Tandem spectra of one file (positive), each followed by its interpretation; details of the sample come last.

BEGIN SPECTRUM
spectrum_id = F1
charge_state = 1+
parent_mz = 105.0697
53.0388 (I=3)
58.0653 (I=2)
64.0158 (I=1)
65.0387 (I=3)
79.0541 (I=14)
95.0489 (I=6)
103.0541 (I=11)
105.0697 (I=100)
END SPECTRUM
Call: The ion is C8H9+. It comes off at 438 s.
Peak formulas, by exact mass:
m/z 105.0697 C8H9+ precursor
m/z 79.0541 C6H7+ (loss of C2H2)
m/z 65.0387 C5H5+ (loss of C3H4)
m/z 53.0388 C4H5+ (loss of C4H4)

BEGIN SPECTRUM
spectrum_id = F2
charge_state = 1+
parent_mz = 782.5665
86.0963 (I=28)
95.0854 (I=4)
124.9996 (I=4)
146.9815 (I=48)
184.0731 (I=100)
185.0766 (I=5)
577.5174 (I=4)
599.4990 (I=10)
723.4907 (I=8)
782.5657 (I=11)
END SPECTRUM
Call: The ion is C42H82NNaO8P+. Class: Glycerophospholipids. It comes off at 482 s.
Peak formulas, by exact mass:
m/z 782.5657 C42H82NNaO8P+ precursor
m/z 723.4907 C39H73NaO8P+ (loss of C3H9N)
m/z 599.4990 C37H68NaO4+
m/z 146.9815 C2H5NaO4P+
m/z 95.0854 C7H11+
m/z 86.0963 C5H12N+

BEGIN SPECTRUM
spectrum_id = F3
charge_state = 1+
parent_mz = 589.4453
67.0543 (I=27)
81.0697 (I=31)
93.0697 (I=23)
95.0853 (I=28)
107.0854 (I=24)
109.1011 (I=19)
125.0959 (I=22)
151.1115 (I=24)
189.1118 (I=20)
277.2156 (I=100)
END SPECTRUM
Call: The ion is C36H61O6+. It comes off at 477 s.
Peak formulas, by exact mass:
m/z 277.2156 C18H29O2+
m/z 189.1118 C9H17O4+
m/z 151.1115 C10H15O+
m/z 125.0959 C8H13O+
m/z 109.1011 C8H13+
m/z 107.0854 C8H11+
m/z 95.0853 C7H11+
m/z 93.0697 C7H9+
m/z 81.0697 C6H9+
m/z 67.0543 C5H7+

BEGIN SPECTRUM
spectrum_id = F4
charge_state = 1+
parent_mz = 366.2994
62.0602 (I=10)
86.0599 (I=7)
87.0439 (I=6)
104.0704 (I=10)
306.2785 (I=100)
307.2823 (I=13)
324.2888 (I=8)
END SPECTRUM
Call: Likely formula C22H39NO3 ([M+H]+, ion C22H40NO3+). Class: Fatty Acyls. It comes off at 479 s.
Peak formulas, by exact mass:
m/z 324.2888 C20H38NO2+ (loss of C2H2O)
m/z 306.2785 C20H36NO+ (loss of C2H4O2)
m/z 104.0704 C4H10NO2+
m/z 87.0439 C4H7O2+
m/z 86.0599 C4H8NO+
m/z 62.0602 C2H8NO+
Ranked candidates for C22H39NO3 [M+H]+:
22% CCCCCC=CCC=CCCCCCCCC(=O)NCCOC(C)=O (in silico)
78% something else

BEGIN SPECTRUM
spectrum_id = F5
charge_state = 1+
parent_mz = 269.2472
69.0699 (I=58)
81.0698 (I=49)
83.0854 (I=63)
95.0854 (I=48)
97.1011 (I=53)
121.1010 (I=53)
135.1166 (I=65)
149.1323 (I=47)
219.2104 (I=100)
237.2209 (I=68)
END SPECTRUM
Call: The ion is C17H33O2+. It comes off at 464 s.
Peak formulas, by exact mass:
m/z 237.2209 C16H29O+ (loss of CH4O)
m/z 219.2104 C16H27+ (loss of CH6O2)
m/z 135.1166 C10H15+
m/z 97.1011 C7H13+
m/z 95.0854 C7H11+
m/z 83.0854 C6H11+
m/z 81.0698 C6H9+
m/z 69.0699 C5H9+
Ranked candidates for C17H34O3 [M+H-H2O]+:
7% methyl 7-hydroxyhexadecanoate, CCCCCCCCCC(O)CCCCCC(=O)OC
7% methyl 10-hydroxyhexadecanoate, CCCCCCC(O)CCCCCCCCC(=O)OC
6% methyl 8-hydroxyhexadecanoate, CCCCCCCCC(O)CCCCCCC(=O)OC
5% methyl 6-hydroxyhexadecanoate, CCCCCCCCCCC(O)CCCCC(=O)OC
3% methyl 9-hydroxyhexadecanoate, CCCCCCCC(O)CCCCCCCC(=O)OC
72% something else

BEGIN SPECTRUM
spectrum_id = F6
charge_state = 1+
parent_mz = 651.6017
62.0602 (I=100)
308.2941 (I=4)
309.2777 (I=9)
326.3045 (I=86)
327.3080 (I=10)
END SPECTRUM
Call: The ion is C40H79N2O4+. It comes off at 458 s.
Peak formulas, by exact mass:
m/z 326.3045 C20H40NO2+
m/z 309.2777 C20H37O2+
m/z 308.2941 C20H38NO+
m/z 62.0602 C2H8NO+

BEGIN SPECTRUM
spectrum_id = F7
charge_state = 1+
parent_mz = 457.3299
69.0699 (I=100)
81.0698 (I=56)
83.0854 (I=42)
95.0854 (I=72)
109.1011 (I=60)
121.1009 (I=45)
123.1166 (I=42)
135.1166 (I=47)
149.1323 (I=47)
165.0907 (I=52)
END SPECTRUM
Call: Likely formula C29H44O4 ([M+H]+, ion C29H45O4+). It comes off at 461 s.
Peak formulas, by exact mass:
m/z 165.0907 C10H13O2+
m/z 149.1323 C11H17+
m/z 135.1166 C10H15+
m/z 123.1166 C9H15+
m/z 109.1011 C8H13+
m/z 95.0854 C7H11+
m/z 83.0854 C6H11+
m/z 81.0698 C6H9+
m/z 69.0699 C5H9+

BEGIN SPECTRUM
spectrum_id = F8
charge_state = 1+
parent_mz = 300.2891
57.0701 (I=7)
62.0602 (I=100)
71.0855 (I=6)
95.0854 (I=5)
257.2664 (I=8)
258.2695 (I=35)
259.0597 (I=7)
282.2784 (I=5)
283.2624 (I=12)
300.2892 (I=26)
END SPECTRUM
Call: Lipid: NAE 16:0 (C18H37NO2, [M+H]+). Branching and the place of the chain on the backbone are not determined. It comes off at 467 s.
Peak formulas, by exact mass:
m/z 300.2892 C18H38NO2+ precursor
m/z 283.2624 C18H35O2+ (loss of NH3)
m/z 282.2784 C18H36NO+ (loss of H2O)
m/z 95.0854 C7H11+
m/z 71.0855 C5H11+
m/z 62.0602 C2H8NO+
m/z 57.0701 C4H9+

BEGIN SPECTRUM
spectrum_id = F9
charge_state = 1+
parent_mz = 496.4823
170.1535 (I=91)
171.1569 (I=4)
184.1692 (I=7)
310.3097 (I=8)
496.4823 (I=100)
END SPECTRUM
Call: Likely formula C30H61N3O2 ([M+H]+, ion C30H62N3O2+). It comes off at 447 s.
Peak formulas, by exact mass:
m/z 496.4823 C30H62N3O2+ precursor
m/z 310.3097 C20H40NO+
m/z 184.1692 C11H22NO+
m/z 170.1535 C10H20NO+
Ranked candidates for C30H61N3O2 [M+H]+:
11% CCCCCCCCCCCCCCCC(=O)NCCCCNCCCNC(=O)CCCCCC (in silico)
89% something else

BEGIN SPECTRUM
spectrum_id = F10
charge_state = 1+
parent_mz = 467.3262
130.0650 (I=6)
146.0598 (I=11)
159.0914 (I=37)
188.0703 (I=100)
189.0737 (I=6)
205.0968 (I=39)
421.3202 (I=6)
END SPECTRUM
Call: Likely formula C29H42N2O3 ([M+H]+, ion C29H43N2O3+). It comes off at 469 s.
Peak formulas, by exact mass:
m/z 421.3202 C28H41N2O+ (loss of CH2O2)
m/z 205.0968 C11H13N2O2+
m/z 188.0703 C11H10NO2+
m/z 159.0914 C10H11N2+
m/z 146.0598 C9H8NO+
m/z 130.0650 C9H8N+

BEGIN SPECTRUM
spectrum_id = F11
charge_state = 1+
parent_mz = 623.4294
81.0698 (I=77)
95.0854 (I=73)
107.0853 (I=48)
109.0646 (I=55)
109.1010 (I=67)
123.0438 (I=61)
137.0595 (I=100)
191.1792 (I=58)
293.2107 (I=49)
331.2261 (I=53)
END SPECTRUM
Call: Ion formula probably C39H59O6+. It comes off at 471 s.
Peak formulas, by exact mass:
m/z 331.2261 C21H31O3+
m/z 293.2107 C18H29O3+
m/z 191.1792 C14H23+
m/z 137.0595 C8H9O2+
m/z 123.0438 C7H7O2+
m/z 109.1010 C8H13+
m/z 109.0646 C7H9O+
m/z 107.0853 C8H11+
m/z 95.0854 C7H11+
m/z 81.0698 C6H9+

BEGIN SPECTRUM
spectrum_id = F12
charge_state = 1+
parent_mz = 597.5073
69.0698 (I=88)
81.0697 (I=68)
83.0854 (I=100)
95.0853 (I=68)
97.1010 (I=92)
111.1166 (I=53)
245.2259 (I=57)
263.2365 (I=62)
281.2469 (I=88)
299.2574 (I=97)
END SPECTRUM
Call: The ion is C36H69O6+. It comes off at 445 s.
Peak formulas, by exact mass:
m/z 299.2574 C18H35O3+
m/z 281.2469 C18H33O2+
m/z 263.2365 C18H31O+
m/z 245.2259 C18H29+
m/z 111.1166 C8H15+
m/z 97.1010 C7H13+
m/z 95.0853 C7H11+
m/z 83.0854 C6H11+
m/z 81.0697 C6H9+
m/z 69.0698 C5H9+

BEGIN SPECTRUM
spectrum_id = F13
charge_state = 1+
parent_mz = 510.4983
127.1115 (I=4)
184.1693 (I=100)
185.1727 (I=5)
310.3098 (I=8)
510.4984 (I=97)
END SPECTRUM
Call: Likely formula C31H63N3O2 ([M+H]+, ion C31H64N3O2+). Class: Fatty Acyls. It comes off at 464 s.
Peak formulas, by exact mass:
m/z 510.4984 C31H64N3O2+ precursor
m/z 310.3098 C20H40NO+
m/z 184.1693 C11H22NO+
m/z 127.1115 C8H15O+
Ranked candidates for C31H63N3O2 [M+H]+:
20% CCCCCCCCCCCCCCCC(=O)NCCCCNCCCNC(=O)CCCCCCC (in silico)
80% something else

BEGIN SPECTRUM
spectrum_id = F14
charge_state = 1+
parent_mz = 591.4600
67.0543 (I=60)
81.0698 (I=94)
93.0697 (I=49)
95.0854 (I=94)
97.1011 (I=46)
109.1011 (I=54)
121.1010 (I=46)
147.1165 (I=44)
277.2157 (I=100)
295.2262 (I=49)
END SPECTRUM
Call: Level 3: related to the [M+H]+ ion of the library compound, CC(=O)OC(C)(C)C1CCC(C)(C2CCC3(C)C2CCC2C4(C)CCC(O)C(C)(C)C4CCC23C)O1, with +C4H8O2 (+88.0524 Da). Likely C36H62O6, observed as [M+H]+. The formula is firmer than the structure. It comes off at 464 s.
Peak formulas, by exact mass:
m/z 295.2262 C18H31O3+
m/z 277.2157 C18H29O2+
m/z 147.1165 C11H15+
m/z 109.1011 C8H13+
m/z 97.1011 C7H13+
m/z 95.0854 C7H11+
m/z 93.0697 C7H9+
m/z 81.0698 C6H9+
m/z 67.0543 C5H7+

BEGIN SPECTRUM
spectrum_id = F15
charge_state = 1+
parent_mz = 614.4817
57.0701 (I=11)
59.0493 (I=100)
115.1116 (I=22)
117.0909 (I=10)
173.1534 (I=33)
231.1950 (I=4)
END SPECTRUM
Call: Likely formula C31H64O10 ([M+NH4]+, ion C31H68NO10+). It comes off at 435 s.
Peak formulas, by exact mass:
m/z 231.1950 C13H27O3+
m/z 173.1534 C10H21O2+
m/z 117.0909 C6H13O2+
m/z 115.1116 C7H15O+
m/z 59.0493 C3H7O+
m/z 57.0701 C4H9+
Ranked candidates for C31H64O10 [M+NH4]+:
46% CCCCOCC(C)OCC(C)OCC(C)OCC(C)OCC(C)OCC(C)OCC(C)OCC(C)OCC(C)O
9% CCCCOC(C)COC(C)COC(C)COC(C)COC(C)COC(C)COC(C)COC(C)COC(C)CO
45% something else

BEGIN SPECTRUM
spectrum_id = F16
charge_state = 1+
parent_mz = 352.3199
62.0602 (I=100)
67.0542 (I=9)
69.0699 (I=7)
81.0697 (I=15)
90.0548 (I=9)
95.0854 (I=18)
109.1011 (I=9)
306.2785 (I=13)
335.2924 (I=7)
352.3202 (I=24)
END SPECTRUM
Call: NAE 20:2, C22H41NO2, [M+H]+; N-acylethanolamine by its class-specific fragments. Double-bond position and branching are not determined. It comes off at 468 s.
Peak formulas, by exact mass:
m/z 352.3202 C22H42NO2+ precursor
m/z 306.2785 C20H36NO+ (loss of C2H6O)
m/z 109.1011 C8H13+
m/z 95.0854 C7H11+
m/z 90.0548 C3H8NO2+
m/z 81.0697 C6H9+
m/z 69.0699 C5H9+
m/z 67.0542 C5H7+
m/z 62.0602 C2H8NO+

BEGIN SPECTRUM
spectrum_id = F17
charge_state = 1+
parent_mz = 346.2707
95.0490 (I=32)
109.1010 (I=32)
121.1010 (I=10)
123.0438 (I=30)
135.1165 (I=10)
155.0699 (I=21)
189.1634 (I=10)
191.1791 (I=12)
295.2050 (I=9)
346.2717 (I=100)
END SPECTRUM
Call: Lipid NAE 18:2 (C20H37NO2, [M+Na]+); chains and positions are not fixed. Another ion of the same compound would help confirm this. It comes off at 437 s.
Peak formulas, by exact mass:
m/z 346.2717 C20H37NNaO2+ precursor
m/z 191.1791 C14H23+
m/z 189.1634 C14H21+
m/z 135.1165 C10H15+
m/z 123.0438 C7H7O2+
m/z 109.1010 C8H13+
m/z 95.0490 C6H7O+

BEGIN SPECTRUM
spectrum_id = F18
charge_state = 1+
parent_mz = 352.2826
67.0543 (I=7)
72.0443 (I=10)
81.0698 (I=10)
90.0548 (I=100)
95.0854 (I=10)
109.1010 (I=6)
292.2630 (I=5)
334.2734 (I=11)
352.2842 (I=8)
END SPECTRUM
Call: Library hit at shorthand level: FA 18:2 amide of alanine | C21H37NO3 | [M+H]+. It comes off at 432 s.
Peak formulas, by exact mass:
m/z 352.2842 C21H38NO3+ precursor
m/z 292.2630 C19H34NO+ (loss of C2H4O2)
m/z 109.1010 C8H13+
m/z 95.0854 C7H11+
m/z 90.0548 C3H8NO2+
m/z 81.0698 C6H9+
m/z 67.0543 C5H7+

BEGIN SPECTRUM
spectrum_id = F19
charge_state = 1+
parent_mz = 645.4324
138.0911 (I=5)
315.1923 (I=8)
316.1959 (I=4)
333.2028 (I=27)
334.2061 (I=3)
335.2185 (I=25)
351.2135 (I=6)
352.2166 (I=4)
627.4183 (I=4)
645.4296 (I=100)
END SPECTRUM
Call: Likely formula C36H62O8 ([M+Na]+, ion C36H62NaO8+). It comes off at 450 s.
Peak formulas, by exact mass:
m/z 645.4296 C36H62NaO8+ precursor
m/z 351.2135 C18H32NaO5+
m/z 335.2185 C18H32NaO4+
m/z 333.2028 C18H30NaO4+
m/z 315.1923 C18H28NaO3+

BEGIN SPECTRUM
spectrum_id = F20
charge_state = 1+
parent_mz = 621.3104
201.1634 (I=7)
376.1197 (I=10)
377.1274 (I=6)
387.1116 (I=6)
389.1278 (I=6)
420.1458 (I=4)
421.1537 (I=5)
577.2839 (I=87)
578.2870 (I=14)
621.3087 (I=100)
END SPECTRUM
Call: Precursor ion composition C29H49O14+; no structure assigned. It comes off at 440 s.
Peak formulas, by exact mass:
m/z 621.3087 C29H49O14+ precursor
m/z 577.2839 C27H45O13+ (loss of C2H4O)
m/z 421.1537 C14H29O14+
m/z 389.1278 C13H25O13+
m/z 387.1116 C13H23O13+
m/z 377.1274 C12H25O13+
m/z 201.1634 C15H21+

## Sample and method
Sample origin: Alternaria
MS platform: Q Exactive
Sample: material: fungal culture extract; method: C18 reverse phase, positive ESI, Q Exactive; extract: ethyl acetate; time: 3 weeks
Title: Chemical and Genetic Fungal Diversity
